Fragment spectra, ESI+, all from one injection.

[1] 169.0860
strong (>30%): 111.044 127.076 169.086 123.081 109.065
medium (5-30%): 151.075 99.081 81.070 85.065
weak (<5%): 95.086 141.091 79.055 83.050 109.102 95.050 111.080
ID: Composition C9H13O3+; not identified further. Retention 3.5 min.
Fragment ions: 81.070 C6H9+ (loss of C3H4O3); 85.065 C5H9O+ (loss of C4H4O2); 99.081 C6H11O+ (loss of C3H2O2); 109.065 C7H9O+ (loss of C2H4O2); 111.044 C6H7O2+ (loss of C3H6O); 127.076 C7H11O2+ (loss of C2H2O); 151.075 C9H11O2+ (loss of H2O); 169.086 precursor

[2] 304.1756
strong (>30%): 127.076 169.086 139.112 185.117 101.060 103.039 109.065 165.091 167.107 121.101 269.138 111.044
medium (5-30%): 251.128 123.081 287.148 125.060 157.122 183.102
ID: Composition C14H26NO6+; not identified further. Retention 3.5 min.
Fragment ions: 101.060 C5H9O2+; 103.039 C4H7O3+; 109.065 C7H9O+ (loss of C7H17NO5); 111.044 C6H7O2+ (loss of C8H19NO4); 125.060 C7H9O2+ (loss of C7H17NO4); 127.076 C7H11O2+ (loss of C7H15NO4); 139.112 C9H15O+ (loss of C5H11NO5); 157.122 C9H17O2+ (loss of C5H9NO4); 165.091 C10H13O2+ (loss of C4H13NO4); 167.107 C10H15O2+ (loss of C4H11NO4); 169.086 C9H13O3+ (loss of C5H13NO3); 183.102 C10H15O3+ (loss of C4H11NO3); 185.117 C10H17O3+ (loss of C4H9NO3); 251.128 C14H19O4+ (loss of 2 H2O + NH3)

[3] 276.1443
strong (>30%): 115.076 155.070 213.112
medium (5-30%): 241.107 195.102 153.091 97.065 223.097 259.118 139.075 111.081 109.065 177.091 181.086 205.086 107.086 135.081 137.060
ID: Composition C12H22NO6+; not identified further. Retention 3.5 min.
Fragment ions: 97.065 C6H9O+ (loss of C6H13NO5); 107.086 C8H11+ (loss of C4H11NO6); 109.065 C7H9O+ (loss of C5H13NO5); 111.081 C7H11O+ (loss of C5H11NO5); 115.076 C6H11O2+ (loss of C6H11NO4); 137.060 C8H9O2+ (loss of C4H13NO4); 139.075 C8H11O2+ (loss of C4H11NO4); 153.091 C9H13O2+ (loss of C3H9NO4); 155.070 C8H11O3+ (loss of C4H11NO3); 177.091 C11H13O2+ (loss of CH9NO4); 181.086 C10H13O3+ (loss of C2H9NO3); 195.102 C11H15O3+ (loss of CH7NO3); 205.086 C12H13O3+ (loss of H9NO3); 213.112 C11H17O4+ (loss of CH5NO2); 223.097 C12H15O4+ (loss of 2 H2O + NH3); 241.107 C12H17O5+ (loss of H2O + NH3); 259.118 C12H19O6+ (loss of NH3)

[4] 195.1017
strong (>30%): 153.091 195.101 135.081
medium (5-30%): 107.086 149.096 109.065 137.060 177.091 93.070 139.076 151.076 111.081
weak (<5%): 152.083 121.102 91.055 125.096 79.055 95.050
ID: Composition C11H15O3+; not identified further. Retention 3.5 min.
Fragment ions: 91.055 C7H7+ (loss of C4H8O3); 93.070 C7H9+ (loss of C4H6O3); 107.086 C8H11+ (loss of C3H4O3); 109.065 C7H9O+ (loss of C4H6O2); 111.081 C7H11O+ (loss of C4H4O2); 137.060 C8H9O2+ (loss of C3H6O); 139.076 C8H11O2+ (loss of C3H4O); 149.096 C10H13O+ (loss of CH2O2); 151.076 C9H11O2+ (loss of C2H4O); 153.091 C9H13O2+ (loss of C2H2O); 195.101 precursor

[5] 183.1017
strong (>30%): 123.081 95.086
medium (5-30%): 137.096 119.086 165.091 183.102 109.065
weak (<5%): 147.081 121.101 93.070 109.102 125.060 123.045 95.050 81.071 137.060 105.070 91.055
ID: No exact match. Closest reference: 3-phenyllactic acid, O=C(O)C(O)Cc1ccccc1 ([M+H]+ 167.0703), shifted by +16.0313 (+CH4). (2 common, 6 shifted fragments) Likely C10H14O3, observed as [M+H]+. The formula is firmer than the structure. Possibly an in-source product of scan 2. Retention 3.5 min.
Fragment ions: 91.055 C7H7+ (loss of C3H8O3); 93.070 C7H9+ (loss of C3H6O3); 95.086 C7H11+ (loss of C3H4O3); 105.070 C8H9+ (loss of C2H6O3); 109.102 C8H13+ (loss of C2H2O3); 119.086 C9H11+ (loss of CH2O2 + H2O); 137.060 C8H9O2+ (loss of C2H6O); 147.081 C10H11O+ (loss of 2 H2O); 165.091 C10H13O2+ (loss of H2O); 183.102 precursor

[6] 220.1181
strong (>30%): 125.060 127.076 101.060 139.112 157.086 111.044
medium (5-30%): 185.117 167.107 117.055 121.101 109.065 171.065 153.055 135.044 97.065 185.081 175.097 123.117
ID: Likely formula C9H14O5 ([M+NH4]+, ion C9H18NO5+). Retention 3.5 min.
Fragment ions: 97.065 C6H9O+ (loss of C3H9NO4); 101.060 C5H9O2+ (loss of C4H9NO3); 109.065 C7H9O+ (loss of C2H9NO4); 111.044 C6H7O2+ (loss of C3H11NO3); 117.055 C5H9O3+ (loss of C4H9NO2); 125.060 C7H9O2+ (loss of C2H9NO3); 127.076 C7H11O2+ (loss of C2H7NO3); 135.044 C8H7O2+ (loss of CH11NO3); 153.055 C8H9O3+ (loss of CH9NO2); 157.086 C8H13O3+ (loss of CH5NO2); 171.065 C8H11O4+ (loss of CH7NO); 175.097 C8H15O4+ (loss of CH3NO); 185.081 C9H13O4+ (loss of H2O + NH3)

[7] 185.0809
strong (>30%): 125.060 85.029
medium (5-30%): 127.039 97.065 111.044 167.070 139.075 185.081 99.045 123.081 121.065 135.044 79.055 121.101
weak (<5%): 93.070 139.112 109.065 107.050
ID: Composition C9H13O4+; not identified further. Retention 3.5 min.
Fragment ions: 79.055 C6H7+ (loss of C3H6O4); 85.029 C4H5O2+ (loss of C5H8O2); 93.070 C7H9+ (loss of C2H4O4); 97.065 C6H9O+ (loss of C3H4O3); 99.045 C5H7O2+ (loss of C4H6O2); 109.065 C7H9O+ (loss of C2H4O3); 111.044 C6H7O2+ (loss of C3H6O2); 121.065 C8H9O+ (loss of CH2O2 + H2O); 125.060 C7H9O2+ (loss of C2H4O2); 127.039 C6H7O3+ (loss of C3H6O); 135.044 C8H7O2+ (loss of CH6O2); 139.075 C8H11O2+ (loss of CH2O2); 167.070 C9H11O3+ (loss of H2O); 185.081 precursor

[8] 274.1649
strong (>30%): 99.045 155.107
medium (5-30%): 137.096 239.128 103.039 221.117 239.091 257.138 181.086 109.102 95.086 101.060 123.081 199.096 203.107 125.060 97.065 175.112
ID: Likely formula C13H20O5 ([M+NH4]+, ion C13H24NO5+). Retention 3.5 min.
Fragment ions: 95.086 C7H11+ (loss of C6H13NO5); 97.065 C6H9O+ (loss of C7H15NO4); 99.045 C5H7O2+ (loss of C8H17NO3); 101.060 C5H9O2+ (loss of C8H15NO3); 103.039 C4H7O3+ (loss of C9H17NO2); 109.102 C8H13+ (loss of C5H11NO5); 125.060 C7H9O2+ (loss of C6H15NO3); 155.107 C9H15O2+ (loss of C4H9NO3); 175.112 C12H15O+ (loss of CH9NO4); 181.086 C10H13O3+ (loss of C3H11NO2); 199.096 C10H15O4+ (loss of C3H9NO); 203.107 C13H15O2+ (loss of H9NO3); 221.117 C13H17O3+ (loss of 2 H2O + NH3); 239.128 C13H19O4+ (loss of H2O + NH3)

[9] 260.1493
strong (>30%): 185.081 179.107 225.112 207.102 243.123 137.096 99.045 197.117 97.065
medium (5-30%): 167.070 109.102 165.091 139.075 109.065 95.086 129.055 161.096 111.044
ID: Composition C12H22NO5+; not identified further. Retention 3.5 min.
Fragment ions: 95.086 C7H11+ (loss of C5H11NO5); 97.065 C6H9O+ (loss of C6H13NO4); 99.045 C5H7O2+ (loss of C7H15NO3); 109.065 C7H9O+ (loss of C5H13NO4); 109.102 C8H13+ (loss of C4H9NO5); 111.044 C6H7O2+ (loss of C6H15NO3); 129.055 C6H9O3+ (loss of C6H13NO2); 139.075 C8H11O2+ (loss of C4H11NO3); 161.096 C11H13O+ (loss of CH9NO4); 165.091 C10H13O2+ (loss of C2H9NO3); 167.070 C9H11O3+ (loss of C3H11NO2); 179.107 C11H15O2+ (loss of CH7NO3); 185.081 C9H13O4+ (loss of C3H9NO); 197.117 C11H17O3+ (loss of CH5NO2); 207.102 C12H15O3+ (loss of 2 H2O + NH3); 225.112 C12H17O4+ (loss of H2O + NH3); 243.123 C12H19O5+ (loss of NH3)

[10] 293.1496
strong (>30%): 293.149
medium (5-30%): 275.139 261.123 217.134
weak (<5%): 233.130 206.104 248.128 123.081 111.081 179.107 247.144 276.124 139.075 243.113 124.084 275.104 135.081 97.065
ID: Composition C15H21N2O4+; not identified further. Retention 3.6 min.
Fragment ions: 97.065 C6H9O+ (loss of C9H12N2O3); 111.081 C7H11O+ (loss of C8H10N2O3); 139.075 C8H11O2+ (loss of C7H10N2O2); 179.107 C11H15O2+ (loss of C4H6N2O2); 217.134 C13H17N2O+ (loss of C2H4O3); 233.130 C13H17N2O2+ (loss of C2H4O2); 243.113 C14H15N2O2+ (loss of CH6O2); 247.144 C14H19N2O2+ (loss of CH2O2); 248.128 C14H18NO3+ (loss of CH3NO); 261.123 C14H17N2O3+ (loss of CH4O); 275.139 C15H19N2O3+ (loss of H2O); 276.124 C15H18NO4+ (loss of NH3); 293.149 precursor

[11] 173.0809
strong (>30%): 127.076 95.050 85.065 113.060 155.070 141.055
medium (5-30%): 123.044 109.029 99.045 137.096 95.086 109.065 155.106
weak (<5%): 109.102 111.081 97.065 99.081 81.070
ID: Composition C8H13O4+; not identified further. Retention 3.6 min.
Fragment ions: 85.065 C5H9O+ (loss of C3H4O3); 95.050 C6H7O+ (loss of C2H6O3); 95.086 C7H11+ (loss of CH2O4); 99.045 C5H7O2+ (loss of C3H6O2); 109.029 C6H5O2+ (loss of C2H8O2); 109.065 C7H9O+ (loss of CH2O2 + H2O); 111.081 C7H11O+ (loss of CH2O3); 113.060 C6H9O2+ (loss of C2H4O2); 123.044 C7H7O2+ (loss of CH6O2); 127.076 C7H11O2+ (loss of CH2O2); 141.055 C7H9O3+ (loss of CH4O); 155.070 C8H11O3+ (loss of H2O)

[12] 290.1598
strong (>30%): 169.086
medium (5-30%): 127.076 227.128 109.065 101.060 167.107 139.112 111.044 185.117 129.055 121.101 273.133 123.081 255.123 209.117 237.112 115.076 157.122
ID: Composition C13H24NO6+; not identified further. Retention 3.6 min.
Fragment ions: 101.060 C5H9O2+ (loss of C8H15NO4); 109.065 C7H9O+ (loss of C6H15NO5); 111.044 C6H7O2+ (loss of C7H17NO4); 115.076 C6H11O2+ (loss of C7H13NO4); 127.076 C7H11O2+ (loss of C6H13NO4); 129.055 C6H9O3+ (loss of C7H15NO3); 139.112 C9H15O+ (loss of C4H9NO5); 157.122 C9H17O2+ (loss of C4H7NO4); 167.107 C10H15O2+ (loss of C3H9NO4); 169.086 C9H13O3+ (loss of C4H11NO3); 185.117 C10H17O3+ (loss of C3H7NO3); 209.117 C12H17O3+ (loss of CH7NO3); 227.128 C12H19O4+ (loss of CH5NO2); 237.112 C13H17O4+ (loss of 2 H2O + NH3); 255.123 C13H19O5+ (loss of H2O + NH3); 273.133 C13H21O6+ (loss of NH3)

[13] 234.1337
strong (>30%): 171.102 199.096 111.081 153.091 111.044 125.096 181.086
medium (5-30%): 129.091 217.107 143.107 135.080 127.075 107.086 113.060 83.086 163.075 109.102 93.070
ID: Likely formula C10H16O5 ([M+NH4]+, ion C10H20NO5+). Retention 3.6 min.
Fragment ions: 83.086 C6H11+ (loss of C4H9NO5); 93.070 C7H9+ (loss of C3H11NO5); 107.086 C8H11+ (loss of C2H9NO5); 109.102 C8H13+ (loss of C2H7NO5); 111.044 C6H7O2+ (loss of C4H13NO3); 111.081 C7H11O+ (loss of C3H9NO4); 113.060 C6H9O2+ (loss of C4H11NO3); 127.075 C7H11O2+ (loss of C3H9NO3); 129.091 C7H13O2+ (loss of C3H7NO3); 143.107 C8H15O2+ (loss of C2H5NO3); 153.091 C9H13O2+ (loss of CH7NO3); 163.075 C10H11O2+ (loss of H9NO3); 171.102 C9H15O3+ (loss of CH5NO2); 181.086 C10H13O3+ (loss of 2 H2O + NH3); 199.096 C10H15O4+ (loss of H2O + NH3); 217.107 C10H17O5+ (loss of NH3)

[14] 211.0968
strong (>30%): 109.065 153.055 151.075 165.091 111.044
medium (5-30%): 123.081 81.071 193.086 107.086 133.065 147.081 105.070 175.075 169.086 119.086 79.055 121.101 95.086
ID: Composition C11H15O4+; not identified further. Retention 3.6 min.
Fragment ions: 79.055 C6H7+ (loss of C5H8O4); 81.071 C6H9+ (loss of C5H6O4); 95.086 C7H11+ (loss of C4H4O4); 105.070 C8H9+ (loss of C3H6O4); 107.086 C8H11+ (loss of C3H4O4); 109.065 C7H9O+ (loss of C4H6O3); 111.044 C6H7O2+ (loss of C5H8O2); 119.086 C9H11+ (loss of C2H4O4); 133.065 C9H9O+ (loss of C2H6O3); 147.081 C10H11O+ (loss of CH2O2 + H2O); 151.075 C9H11O2+ (loss of C2H4O2); 153.055 C8H9O3+ (loss of C3H6O); 165.091 C10H13O2+ (loss of CH2O2); 169.086 C9H13O3+ (loss of C2H2O); 175.075 C11H11O2+ (loss of 2 H2O); 193.086 C11H13O3+ (loss of H2O)

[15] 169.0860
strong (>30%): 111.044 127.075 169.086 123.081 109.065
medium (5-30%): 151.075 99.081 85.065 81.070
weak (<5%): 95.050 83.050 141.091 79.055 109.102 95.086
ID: Composition C9H13O3+; not identified further. Retention 3.6 min.
Fragment ions: 81.070 C6H9+ (loss of C3H4O3); 85.065 C5H9O+ (loss of C4H4O2); 99.081 C6H11O+ (loss of C3H2O2); 109.065 C7H9O+ (loss of C2H4O2); 111.044 C6H7O2+ (loss of C3H6O); 127.075 C7H11O2+ (loss of C2H2O); 151.075 C9H11O2+ (loss of H2O); 169.086 precursor

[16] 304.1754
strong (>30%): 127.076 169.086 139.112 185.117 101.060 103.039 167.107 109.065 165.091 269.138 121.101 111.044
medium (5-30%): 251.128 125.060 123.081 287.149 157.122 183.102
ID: Composition C14H26NO6+; not identified further. Retention 3.6 min.
Fragment ions: 101.060 C5H9O2+; 103.039 C4H7O3+; 109.065 C7H9O+ (loss of C7H17NO5); 111.044 C6H7O2+ (loss of C8H19NO4); 125.060 C7H9O2+ (loss of C7H17NO4); 127.076 C7H11O2+ (loss of C7H15NO4); 139.112 C9H15O+ (loss of C5H11NO5); 157.122 C9H17O2+ (loss of C5H9NO4); 165.091 C10H13O2+ (loss of C4H13NO4); 167.107 C10H15O2+ (loss of C4H11NO4); 169.086 C9H13O3+ (loss of C5H13NO3); 183.102 C10H15O3+ (loss of C4H11NO3); 185.117 C10H17O3+ (loss of C4H9NO3); 251.128 C14H19O4+ (loss of 2 H2O + NH3)

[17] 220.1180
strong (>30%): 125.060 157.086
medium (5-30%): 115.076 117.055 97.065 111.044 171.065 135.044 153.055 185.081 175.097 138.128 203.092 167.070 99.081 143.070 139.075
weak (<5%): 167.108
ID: Composition C9H18NO5+; not identified further. Retention 3.6 min.
Fragment ions: 97.065 C6H9O+ (loss of C3H9NO4); 99.081 C6H11O+ (loss of C3H7NO4); 111.044 C6H7O2+ (loss of C3H11NO3); 115.076 C6H11O2+ (loss of C3H7NO3); 117.055 C5H9O3+ (loss of C4H9NO2); 125.060 C7H9O2+ (loss of C2H9NO3); 135.044 C8H7O2+ (loss of CH11NO3); 139.075 C8H11O2+ (loss of CH7NO3); 143.070 C7H11O3+ (loss of C2H7NO2); 153.055 C8H9O3+ (loss of CH9NO2); 157.086 C8H13O3+ (loss of CH5NO2); 167.070 C9H11O3+ (loss of 2 H2O + NH3); 171.065 C8H11O4+ (loss of CH7NO); 175.097 C8H15O4+ (loss of CH3NO); 185.081 C9H13O4+ (loss of H2O + NH3); 203.092 C9H15O5+ (loss of NH3)

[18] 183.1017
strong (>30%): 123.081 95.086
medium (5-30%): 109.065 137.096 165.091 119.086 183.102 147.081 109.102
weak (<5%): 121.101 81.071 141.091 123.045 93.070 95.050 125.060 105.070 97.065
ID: Composition C10H15O3+; not identified further. Retention 3.6 min.
Fragment ions: 95.086 C7H11+ (loss of C3H4O3); 109.065 C7H9O+ (loss of C3H6O2); 109.102 C8H13+ (loss of C2H2O3); 119.086 C9H11+ (loss of CH2O2 + H2O); 147.081 C10H11O+ (loss of 2 H2O); 165.091 C10H13O2+ (loss of H2O); 183.102 precursor

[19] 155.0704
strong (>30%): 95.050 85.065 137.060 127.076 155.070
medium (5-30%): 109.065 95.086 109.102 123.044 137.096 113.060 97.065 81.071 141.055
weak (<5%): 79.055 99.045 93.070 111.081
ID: Composition C8H11O3+; not identified further. Retention 3.6 min.
Fragment ions: 81.071 C6H9+ (loss of C2H2O3); 85.065 C5H9O+ (loss of C3H2O2); 95.050 C6H7O+ (loss of C2H4O2); 97.065 C6H9O+ (loss of C2H2O2); 109.065 C7H9O+ (loss of CH2O2); 113.060 C6H9O2+ (loss of C2H2O); 123.044 C7H7O2+ (loss of CH4O); 127.076 C7H11O2+ (loss of CO); 137.060 C8H9O2+ (loss of H2O); 141.055 C7H9O3+ (loss of CH2); 155.070 precursor

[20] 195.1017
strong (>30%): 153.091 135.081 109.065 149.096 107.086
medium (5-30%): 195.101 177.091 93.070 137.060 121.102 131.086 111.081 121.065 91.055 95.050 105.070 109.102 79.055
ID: Composition C11H15O3+; not identified further. Retention 3.6 min.
Fragment ions: 79.055 C6H7+ (loss of C5H8O3); 91.055 C7H7+ (loss of C4H8O3); 93.070 C7H9+ (loss of C4H6O3); 95.050 C6H7O+ (loss of C5H8O2); 105.070 C8H9+ (loss of C3H6O3); 107.086 C8H11+ (loss of C3H4O3); 109.065 C7H9O+ (loss of C4H6O2); 109.102 C8H13+ (loss of C3H2O3); 111.081 C7H11O+ (loss of C4H4O2); 121.065 C8H9O+ (loss of C3H6O2); 131.086 C10H11+ (loss of CH2O2 + H2O); 137.060 C8H9O2+ (loss of C3H6O); 149.096 C10H13O+ (loss of CH2O2); 153.091 C9H13O2+ (loss of C2H2O); 177.091 C11H13O2+ (loss of H2O); 195.101 precursor

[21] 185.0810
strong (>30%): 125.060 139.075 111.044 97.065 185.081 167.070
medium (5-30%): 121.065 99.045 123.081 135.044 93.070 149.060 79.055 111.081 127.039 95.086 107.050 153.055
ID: Composition C9H13O4+; not identified further. Retention 3.6 min.
Fragment ions: 79.055 C6H7+ (loss of C3H6O4); 93.070 C7H9+ (loss of C2H4O4); 95.086 C7H11+ (loss of C2H2O4); 97.065 C6H9O+ (loss of C3H4O3); 99.045 C5H7O2+ (loss of C4H6O2); 107.050 C7H7O+ (loss of C2H6O3); 111.044 C6H7O2+ (loss of C3H6O2); 111.081 C7H11O+ (loss of C2H2O3); 121.065 C8H9O+ (loss of CH2O2 + H2O); 125.060 C7H9O2+ (loss of C2H4O2); 127.039 C6H7O3+ (loss of C3H6O); 135.044 C8H7O2+ (loss of CH6O2); 139.075 C8H11O2+ (loss of CH2O2); 149.060 C9H9O2+ (loss of 2 H2O); 153.055 C8H9O3+ (loss of CH4O); 167.070 C9H11O3+ (loss of H2O); 185.081 precursor

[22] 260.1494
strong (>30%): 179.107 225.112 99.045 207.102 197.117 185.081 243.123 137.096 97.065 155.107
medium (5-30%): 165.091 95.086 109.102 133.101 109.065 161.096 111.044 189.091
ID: Composition C12H22NO5+; not identified further. Retention 3.6 min.
Fragment ions: 95.086 C7H11+ (loss of C5H11NO5); 97.065 C6H9O+ (loss of C6H13NO4); 99.045 C5H7O2+ (loss of C7H15NO3); 109.065 C7H9O+ (loss of C5H13NO4); 109.102 C8H13+ (loss of C4H9NO5); 111.044 C6H7O2+ (loss of C6H15NO3); 155.107 C9H15O2+ (loss of C3H7NO3); 161.096 C11H13O+ (loss of CH9NO4); 165.091 C10H13O2+ (loss of C2H9NO3); 179.107 C11H15O2+ (loss of CH7NO3); 185.081 C9H13O4+ (loss of C3H9NO); 189.091 C12H13O2+ (loss of H9NO3); 197.117 C11H17O3+ (loss of CH5NO2); 207.102 C12H15O3+ (loss of 2 H2O + NH3); 225.112 C12H17O4+ (loss of H2O + NH3); 243.123 C12H19O5+ (loss of NH3)

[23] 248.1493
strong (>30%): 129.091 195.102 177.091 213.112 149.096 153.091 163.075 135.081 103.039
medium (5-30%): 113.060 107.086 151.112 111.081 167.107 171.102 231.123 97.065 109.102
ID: Likely formula C11H18O5 ([M+NH4]+, ion C11H22NO5+). Retention 3.7 min.
Fragment ions: 97.065 C6H9O+ (loss of C5H13NO4); 103.039 C4H7O3+ (loss of C7H15NO2); 107.086 C8H11+ (loss of C3H11NO5); 109.102 C8H13+ (loss of C3H9NO5); 111.081 C7H11O+ (loss of C4H11NO4); 113.060 C6H9O2+ (loss of C5H13NO3); 129.091 C7H13O2+ (loss of C4H9NO3); 149.096 C10H13O+ (loss of CH9NO4); 151.112 C10H15O+ (loss of CH7NO4); 153.091 C9H13O2+ (loss of C2H9NO3); 163.075 C10H11O2+ (loss of CH11NO3); 167.107 C10H15O2+ (loss of CH7NO3); 171.102 C9H15O3+ (loss of C2H7NO2); 177.091 C11H13O2+ (loss of H9NO3); 195.102 C11H15O3+ (loss of 2 H2O + NH3); 213.112 C11H17O4+ (loss of H2O + NH3); 231.123 C11H19O5+ (loss of NH3)

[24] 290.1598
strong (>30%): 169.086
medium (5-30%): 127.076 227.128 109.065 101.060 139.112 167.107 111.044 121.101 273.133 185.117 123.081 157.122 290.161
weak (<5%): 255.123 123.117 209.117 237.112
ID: Likely formula C13H20O6 ([M+NH4]+, ion C13H24NO6+). Retention 3.7 min.
Fragment ions: 101.060 C5H9O2+ (loss of C8H15NO4); 109.065 C7H9O+ (loss of C6H15NO5); 111.044 C6H7O2+ (loss of C7H17NO4); 127.076 C7H11O2+ (loss of C6H13NO4); 139.112 C9H15O+ (loss of C4H9NO5); 157.122 C9H17O2+ (loss of C4H7NO4); 167.107 C10H15O2+ (loss of C3H9NO4); 169.086 C9H13O3+ (loss of C4H11NO3); 185.117 C10H17O3+ (loss of C3H7NO3); 227.128 C12H19O4+ (loss of CH5NO2); 255.123 C13H19O5+ (loss of H2O + NH3); 290.161 precursor
Structure candidates for C13H20O6 [M+NH4]+, most likely first: 0.05 6,8-dioxotridecanedioic acid, O=C(O)CCCCC(=O)CC(=O)CCCCC(=O)O; 0.03 CCC1CC(=O)OC(C)CC(=O)OC(C)CC(=O)O1; 0.03 CC(C)(CC(=O)CC(=O)CC(C)(C)C(=O)O)C(=O)O (in silico); 0.89 not listed

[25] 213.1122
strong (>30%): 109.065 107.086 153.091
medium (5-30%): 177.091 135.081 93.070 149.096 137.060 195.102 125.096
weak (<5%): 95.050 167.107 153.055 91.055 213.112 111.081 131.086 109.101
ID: Composition C11H17O4+; not identified further. Retention 3.7 min.
Fragment ions: 91.055 C7H7+ (loss of C4H10O4); 93.070 C7H9+ (loss of C4H8O4); 95.050 C6H7O+ (loss of C5H10O3); 107.086 C8H11+ (loss of C3H6O4); 109.065 C7H9O+ (loss of C4H8O3); 137.060 C8H9O2+ (loss of C3H8O2); 149.096 C10H13O+ (loss of CH2O2 + H2O); 153.055 C8H9O3+ (loss of C3H8O); 153.091 C9H13O2+ (loss of C2H4O2); 167.107 C10H15O2+ (loss of CH2O2); 177.091 C11H13O2+ (loss of 2 H2O); 195.102 C11H15O3+ (loss of H2O); 213.112 precursor

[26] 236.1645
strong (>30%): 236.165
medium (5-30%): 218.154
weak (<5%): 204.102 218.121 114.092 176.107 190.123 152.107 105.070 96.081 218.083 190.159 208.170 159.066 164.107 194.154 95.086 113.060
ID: Composition C14H22NO2+; not identified further. Retention 3.7 min.
Fragment ions: 95.086 C7H11+ (loss of C7H11NO2); 96.081 C6H10N+ (loss of C8H12O2); 105.070 C8H9+ (loss of C6H13NO2); 113.060 C6H9O2+ (loss of C8H13N); 114.092 C6H12NO+ (loss of C8H10O); 152.107 C9H14NO+ (loss of C5H8O); 164.107 C10H14NO+ (loss of C4H8O); 176.107 C11H14NO+ (loss of C3H8O); 190.123 C12H16NO+ (loss of C2H6O); 190.159 C13H20N+ (loss of CH2O2); 194.154 C12H20NO+ (loss of C2H2O); 208.170 C13H22NO+ (loss of CO); 218.154 C14H20NO+ (loss of H2O); 236.165 precursor

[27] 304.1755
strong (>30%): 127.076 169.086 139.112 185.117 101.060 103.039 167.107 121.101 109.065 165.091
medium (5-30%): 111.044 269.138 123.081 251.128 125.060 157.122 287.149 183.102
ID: Likely formula C14H22O6 ([M+NH4]+, ion C14H26NO6+). Retention 3.7 min.
Fragment ions: 101.060 C5H9O2+; 103.039 C4H7O3+; 109.065 C7H9O+ (loss of C7H17NO5); 111.044 C6H7O2+ (loss of C8H19NO4); 125.060 C7H9O2+ (loss of C7H17NO4); 127.076 C7H11O2+ (loss of C7H15NO4); 139.112 C9H15O+ (loss of C5H11NO5); 157.122 C9H17O2+ (loss of C5H9NO4); 165.091 C10H13O2+ (loss of C4H13NO4); 167.107 C10H15O2+ (loss of C4H11NO4); 169.086 C9H13O3+ (loss of C5H13NO3); 183.102 C10H15O3+ (loss of C4H11NO3); 185.117 C10H17O3+ (loss of C4H9NO3); 251.128 C14H19O4+ (loss of 2 H2O + NH3)

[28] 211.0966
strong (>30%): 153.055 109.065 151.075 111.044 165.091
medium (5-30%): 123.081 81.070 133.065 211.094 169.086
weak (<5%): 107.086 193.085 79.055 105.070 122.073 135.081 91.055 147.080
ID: Likely formula C11H14O4 ([M+H]+, ion C11H15O4+). Retention 3.7 min.
Fragment ions: 79.055 C6H7+ (loss of C5H8O4); 81.070 C6H9+ (loss of C5H6O4); 107.086 C8H11+ (loss of C3H4O4); 109.065 C7H9O+ (loss of C4H6O3); 111.044 C6H7O2+ (loss of C5H8O2); 133.065 C9H9O+ (loss of C2H6O3); 151.075 C9H11O2+ (loss of C2H4O2); 153.055 C8H9O3+ (loss of C3H6O); 165.091 C10H13O2+ (loss of CH2O2); 169.086 C9H13O3+ (loss of C2H2O)

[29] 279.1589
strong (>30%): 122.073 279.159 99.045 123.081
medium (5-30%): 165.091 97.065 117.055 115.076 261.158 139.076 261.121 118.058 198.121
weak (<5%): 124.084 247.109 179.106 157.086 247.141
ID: Composition C16H23O4+; not identified further. Retention 3.7 min.
Fragment ions: 97.065 C6H9O+ (loss of C10H14O3); 99.045 C5H7O2+ (loss of C11H16O2); 115.076 C6H11O2+ (loss of C10H12O2); 117.055 C5H9O3+ (loss of C11H14O); 122.073 C8H10O+•; 139.076 C8H11O2+ (loss of C8H12O2); 165.091 C10H13O2+ (loss of C6H10O2); 279.159 precursor

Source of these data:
Source given for the study: environmental samples
Mass spectrometer: Q Exactive
Study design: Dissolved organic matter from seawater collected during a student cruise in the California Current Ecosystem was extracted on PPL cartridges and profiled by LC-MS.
Run details: material: seawater dissolved organic matter; setting: California Current Ecosystem, open ocean; extract: solid-phase extraction, PPL cartridge
Study: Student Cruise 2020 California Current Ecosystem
Keywords: DOM, Ocean, CCE
Repository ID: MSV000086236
